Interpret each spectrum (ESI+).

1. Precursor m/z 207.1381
dominant (over 60%): 207.138 [C13H19O2+ precursor]
minor (5 to 25%): 85.029 [C4H5O2+]; 109.101 [C8H13+ loss of C5H6O2]; 123.117 [C9H15+ loss of C4H4O2]; 147.117 [C11H15+ loss of C2H4O2]; 149.096 [C10H13O+ loss of C3H6O]; 151.112 [C10H15O+ loss of C3H4O]; 189.128 [C13H17O+ loss of H2O]
trace (up to 5%): 81.070 [C6H9+]; 93.070 [C7H9+]; 107.086 [C8H11+]; 119.086 [C9H11+ loss of C4H8O2]; 123.081 [C8H11O+ loss of C5H8O]; 165.128 [C11H17O+ loss of C2H2O]
What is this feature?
Composition C13H19O2+; not identified further. tR 8.3 min.
Candidates for C13H18O2 [M+H]+, with the chance of each: CC1=C(C(=O)C=CCO)C(C)(C)CC=C1 0.08; CC(=O)C=C(O)C1=C(C)C=CCC1(C)C 0.08; none of these 0.84

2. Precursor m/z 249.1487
dominant (over 60%): 249.149 [C15H21O3+ precursor]
major (25 to 60%): 151.112 [C10H15O+ loss of C5H6O2]; 207.138 [C13H19O2+ loss of C2H2O]
minor (5 to 25%): 107.086 [C8H11+]; 119.086 [C9H11+]; 123.044 [C7H7O2+]; 165.091 [C10H13O2+ loss of C5H8O]; 171.117 [C13H15+ loss of C2H6O3]; 189.091 [C12H13O2+ loss of C3H8O]; 189.127 [C13H17O+ loss of C2H4O2]; 203.143 [C14H19O+ loss of CH2O2]; 217.087; 217.122 [C14H17O2+ loss of CH4O]; 231.138 [C15H19O2+ loss of H2O]
Best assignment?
Composition C15H21O3+; not identified further. tR 8.4 min.

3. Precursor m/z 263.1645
dominant (over 60%): 263.164 [C16H23O3+ precursor]
major (25 to 60%): 161.096 [C11H13O+]; 245.154 [C16H21O2+ loss of H2O]
minor (5 to 25%): 107.086 [C8H11+]; 119.086 [C9H11+]; 133.101; 147.081 [C10H11O+]; 157.101 [C12H13+]; 159.117 [C12H15+]; 189.091 [C12H13O2+ loss of C4H10O]; 203.107 [C13H15O2+ loss of C3H8O]; 203.143 [C14H19O+ loss of C2H4O2]; 217.123 [C14H17O2+ loss of C2H6O]; 217.159 [C15H21O+ loss of CH2O2]
Best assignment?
Composition C16H23O3+; not identified further. tR 8.3 min.

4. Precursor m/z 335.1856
dominant (over 60%): 335.185 [C19H27O5+ precursor]
major (25 to 60%): 95.086 [C7H11+]; 107.086 [C8H11+]; 119.086 [C9H11+]; 145.101; 257.154 [C17H21O2+ loss of C2H6O3]; 271.169 [C18H23O2+ loss of CH2O2 + H2O]; 303.158; 317.175 [C19H25O4+ loss of H2O]; 318.178
minor (5 to 25%): 133.101; 157.101 [C12H13+]; 159.117 [C12H15+]; 299.165 [C19H23O3+ loss of 2 H2O]
What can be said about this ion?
Composition C19H27O5+; not identified further. tR 8.4 min.

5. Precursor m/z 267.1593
dominant (over 60%): 165.128 [C11H17O+]; 249.149 [C15H21O3+ loss of H2O]; 267.159 [C15H23O4+ precursor]
major (25 to 60%): 103.039 [C4H7O3+]; 121.101; 193.086 [C11H13O3+ loss of C4H10O]; 203.143 [C14H19O+ loss of CH2O2 + H2O]; 231.138 [C15H19O2+ loss of 2 H2O]
minor (5 to 25%): 95.049 [C6H7O+]; 107.086 [C8H11+]; 109.101 [C8H13+]; 149.096 [C10H13O+]; 207.138 [C13H19O2+ loss of C2H4O2]; 221.154 [C14H21O2+ loss of CH2O2]
Best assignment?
Composition C15H23O4+; not identified further. tR 8.4 min.

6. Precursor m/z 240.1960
dominant (over 60%): 95.086 [C7H11+]
major (25 to 60%): 81.070 [C6H9+]; 109.101 [C8H13+]; 121.101; 223.170 [C14H23O2+ loss of NH3]
minor (5 to 25%): 79.054 [C6H7+]; 83.086 [C6H11+]; 93.070 [C7H9+]; 107.086 [C8H11+]; 135.117 [C10H15+]; 145.101; 177.164 [C13H21+ loss of CH5NO2]; 187.148 [C14H19+ loss of 2 H2O + NH3]; 240.196 [C14H26NO2+ precursor]
What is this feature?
Composition C14H26NO2+; not identified further. tR 8.4 min.

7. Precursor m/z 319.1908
dominant (over 60%): 301.181 [C19H25O3+ loss of H2O]; 319.192 [C19H27O4+ precursor]
major (25 to 60%): 107.086 [C8H11+]; 121.101; 145.101; 157.101 [C12H13+]; 163.112 [C11H15O+]; 171.117 [C13H15+]; 227.143 [C16H19O+ loss of C3H8O3]; 259.134; 273.186 [C18H25O2+ loss of CH2O2]; 283.170 [C19H23O2+ loss of 2 H2O]; 287.165 [C18H23O3+ loss of CH4O]; 301.145
Identity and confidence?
Composition C19H27O4+; not identified further. tR 8.3 min.

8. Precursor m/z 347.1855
dominant (over 60%): 347.184 [C20H27O5+ precursor]
major (25 to 60%): 301.180 [C19H25O3+ loss of CH2O2]; 329.175 [C20H25O4+ loss of H2O]
minor (5 to 25%): 81.070 [C6H9+]; 93.070 [C7H9+]; 107.086 [C8H11+]; 109.101 [C8H13+]; 119.086 [C9H11+]; 121.101; 135.081 [C9H11O+]; 269.154 [C18H21O2+ loss of C2H6O3]; 283.170 [C19H23O2+ loss of CH2O2 + H2O]; 287.164 [C18H23O3+ loss of C2H4O2]; 311.164 [C20H23O3+ loss of 2 H2O]
Best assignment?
Composition C20H27O5+; not identified further. tR 8.4 min.

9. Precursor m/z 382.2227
dominant (over 60%): 95.049 [C6H7O+]; 347.185 [C20H27O5+ loss of H2O + NH3]
major (25 to 60%): 119.086 [C9H11+]; 121.101; 165.091 [C10H13O2+]; 169.086 [C9H13O3+]; 213.128; 231.138 [C15H19O2+]; 287.164 [C18H23O3+ loss of C2H9NO3]; 301.180 [C19H25O3+ loss of CH7NO3]; 319.191 [C19H27O4+ loss of CH5NO2]; 329.175 [C20H25O4+ loss of 2 H2O + NH3]; 333.170 [C19H25O5+ loss of CH7NO]; 365.196 [C20H29O6+ loss of NH3]
What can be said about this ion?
Ion C20H32NO6+, likely [M+NH4]+ of C20H28O6; structure open. tR 8.5 min.

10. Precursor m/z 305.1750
dominant (over 60%): 109.065 [C7H9O+]; 151.076 [C9H11O2+]; 287.164 [C18H23O3+ loss of H2O]; 305.175 [C18H25O4+ precursor]
major (25 to 60%): 213.091; 245.154 [C16H21O2+ loss of C2H4O2]
minor (5 to 25%): 107.086 [C8H11+]; 157.102 [C12H13+]; 159.117 [C12H15+]; 163.076 [C10H11O2+]; 203.107 [C13H15O2+]; 247.133 [C15H19O3+ loss of C3H6O]; 259.170 [C17H23O2+ loss of CH2O2]; 269.154 [C18H21O2+ loss of 2 H2O]
Best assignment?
Ion formula probably C18H25O4+. tR 8.3 min.

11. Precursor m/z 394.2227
dominant (over 60%): 359.185 [C21H27O5+ loss of H2O + NH3]; 377.196 [C21H29O6+ loss of NH3]
major (25 to 60%): 299.164 [C19H23O3+ loss of C2H9NO3]; 313.180 [C20H25O3+ loss of CH7NO3]; 327.159 [C20H23O4+ loss of CH9NO2]; 331.191 [C20H27O4+ loss of CH5NO2]; 341.175 [C21H25O4+ loss of 2 H2O + NH3]; 345.170 [C20H25O5+ loss of CH7NO]; 377.157
minor (5 to 25%): 271.169 [C18H23O2+]; 281.153 [C19H21O2+]; 317.175 [C19H25O4+ loss of C2H7NO2]; 359.148; 359.223
What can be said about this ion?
Ion C21H32NO6+, likely [M+NH4]+ of C21H28O6; structure open. tR 8.3 min.

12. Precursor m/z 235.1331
dominant (over 60%): 235.133 [C14H19O3+ precursor]
major (25 to 60%): 179.070 [C10H11O3+ loss of C4H8]
minor (5 to 25%): 125.023 [C6H5O3+]; 133.065 [C9H9O+]; 133.101; 151.076 [C9H11O2+ loss of C5H8O]; 157.101 [C12H13+ loss of C2H6O3]; 161.060 [C10H9O2+ loss of C4H10O]; 161.096 [C11H13O+ loss of C3H6O2]; 175.112 [C12H15O+ loss of C2H4O2]; 179.106; 189.128 [C13H17O+ loss of CH2O2]; 203.107 [C13H15O2+ loss of CH4O]; 217.123 [C14H17O2+ loss of H2O]
Identity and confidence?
Composition C14H19O3+; not identified further. tR 8.4 min.

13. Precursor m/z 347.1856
dominant (over 60%): 347.185 [C20H27O5+ precursor]
major (25 to 60%): 269.154 [C18H21O2+ loss of C2H6O3]; 287.164 [C18H23O3+ loss of C2H4O2]; 329.175 [C20H25O4+ loss of H2O]
minor (5 to 25%): 81.070 [C6H9+]; 107.086 [C8H11+]; 133.101; 135.081 [C9H11O+]; 159.117 [C12H15+]; 171.117 [C13H15+]; 283.170 [C19H23O2+ loss of CH2O2 + H2O]; 301.180 [C19H25O3+ loss of CH2O2]; 311.164 [C20H23O3+ loss of 2 H2O]; 330.177
Which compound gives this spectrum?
Composition C20H27O5+; not identified further. tR 8.3 min.

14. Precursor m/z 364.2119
dominant (over 60%): 329.175 [C20H25O4+ loss of H2O + NH3]; 347.186 [C20H27O5+ loss of NH3]
major (25 to 60%): 83.049 [C5H7O+]; 269.153 [C18H21O2+ loss of C2H9NO3]; 283.170 [C19H23O2+ loss of CH7NO3]; 291.159 [C17H23O4+ loss of C3H7NO]; 301.180 [C19H25O3+ loss of CH5NO2]; 309.170 [C17H25O5+ loss of C3H5N]; 311.165 [C20H23O3+ loss of 2 H2O + NH3]; 329.138; 347.148
minor (5 to 25%): 155.107 [C9H15O2+]; 287.164 [C18H23O3+ loss of C2H7NO2]; 315.159 [C19H23O4+ loss of CH7NO]
What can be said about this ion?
Ion C20H30NO5+, likely [M+NH4]+ of C20H26O5; structure open. tR 8.3 min.

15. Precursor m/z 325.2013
dominant (over 60%): 205.123 [C13H17O2+]; 233.118; 251.128 [C14H19O4+ loss of C4H10O]
major (25 to 60%): 107.086 [C8H11+]; 121.101; 149.096 [C10H13O+]; 159.117 [C12H15+]; 165.091 [C10H13O2+]; 179.107 [C11H15O2+]; 187.112; 203.143 [C14H19O+]; 217.159 [C15H21O+]; 249.149 [C15H21O3+ loss of C3H8O2]; 289.180 [C18H25O3+ loss of 2 H2O]
Best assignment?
Composition C18H29O5+; not identified further. tR 8.2 min.

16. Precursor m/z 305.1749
dominant (over 60%): 247.133 [C15H19O3+ loss of C3H6O]; 287.164 [C18H23O3+ loss of H2O]; 305.175 [C18H25O4+ precursor]
major (25 to 60%): 107.086 [C8H11+]; 109.065 [C7H9O+]; 159.117; 205.122 [C13H17O2+]; 219.138 [C14H19O2+ loss of C4H6O2]; 245.154 [C16H21O2+ loss of C2H4O2]; 259.170 [C17H23O2+ loss of CH2O2]
minor (5 to 25%): 157.101 [C12H13+]; 161.096 [C11H13O+]; 241.159 [C17H21O+ loss of CH2O2 + H2O]; 269.154 [C18H21O2+ loss of 2 H2O]
Which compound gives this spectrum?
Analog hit: Dihydroartemisinin | CC1CCC2C(C)C(O)OC3OC4(C)CCC1C32OO4 | [M+H-2H2O]+ | delta +56.0262 | +C3H4O. That gives C18H25O4+. Treat the relationship as a lead only. tR 8.5 min.

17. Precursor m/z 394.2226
dominant (over 60%): 359.185 [C21H27O5+ loss of H2O + NH3]; 377.197 [C21H29O6+ loss of NH3]
major (25 to 60%): 299.165 [C19H23O3+ loss of C2H9NO3]; 313.180 [C20H25O3+ loss of CH7NO3]; 317.174 [C19H25O4+ loss of C2H7NO2]; 327.159 [C20H23O4+ loss of CH9NO2]; 331.191 [C20H27O4+ loss of CH5NO2]; 341.175 [C21H25O4+ loss of 2 H2O + NH3]; 345.170 [C20H25O5+ loss of CH7NO]
minor (5 to 25%): 107.086 [C8H11+]; 133.101; 257.154 [C17H21O2+]; 271.169 [C18H23O2+]; 281.154 [C19H21O2+]
Best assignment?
Ion C21H32NO6+, likely [M+NH4]+ of C21H28O6; structure open. tR 8.4 min.

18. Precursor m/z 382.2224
dominant (over 60%): 347.186 [C20H27O5+ loss of H2O + NH3]; 365.196 [C20H29O6+ loss of NH3]
major (25 to 60%): 107.086 [C8H11+]; 125.096 [C8H13O+]; 269.154 [C18H21O2+]; 287.164 [C18H23O3+ loss of C2H9NO3]; 301.180 [C19H25O3+ loss of CH7NO3]; 305.175 [C18H25O4+ loss of C2H7NO2]; 315.159 [C19H23O4+ loss of CH9NO2]; 319.191 [C19H27O4+ loss of CH5NO2]; 329.175 [C20H25O4+ loss of 2 H2O + NH3]; 333.170 [C19H25O5+ loss of CH7NO]
minor (5 to 25%): 273.185 [C18H25O2+]; 365.158
What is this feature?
Ion C20H32NO6+, likely [M+NH4]+ of C20H28O6; structure open. tR 8.3 min.

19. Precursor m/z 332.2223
dominant (over 60%): 85.065 [C5H9O+]; 248.165 [C15H22NO2+ loss of C5H8O]; 332.223 [C20H30NO3+ precursor]
minor (5 to 25%): 230.154 [C15H20NO+]; 269.155; 297.149; 314.180; 314.213; 315.160
trace (up to 5%): 81.070; 107.086 [C8H11+]; 133.102; 205.122 [C13H17O2+]; 265.145
Best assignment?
Composition C20H30NO3+; not identified further. tR 8.2 min.

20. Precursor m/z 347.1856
dominant (over 60%): 347.184 [C20H27O5+ precursor]
major (25 to 60%): 121.101; 329.175 [C20H25O4+ loss of H2O]
minor (5 to 25%): 107.086 [C8H11+]; 133.101; 135.080 [C9H11O+]; 145.101; 159.117 [C12H15+]; 161.133 [C12H17+]; 221.154 [C14H21O2+]; 269.154 [C18H21O2+ loss of C2H6O3]; 283.170 [C19H23O2+ loss of CH2O2 + H2O]; 287.164 [C18H23O3+ loss of C2H4O2]; 301.180 [C19H25O3+ loss of CH2O2]
Identity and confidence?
Composition C20H27O5+; not identified further. tR 8.5 min.

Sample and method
Source given for the study: Ocean Environmental Samples
Mass spectrometer: Q Exactive
Run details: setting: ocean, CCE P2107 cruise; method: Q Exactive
Dataset: 220420 CCEP2107JA EnvMetabOrbi
MassIVE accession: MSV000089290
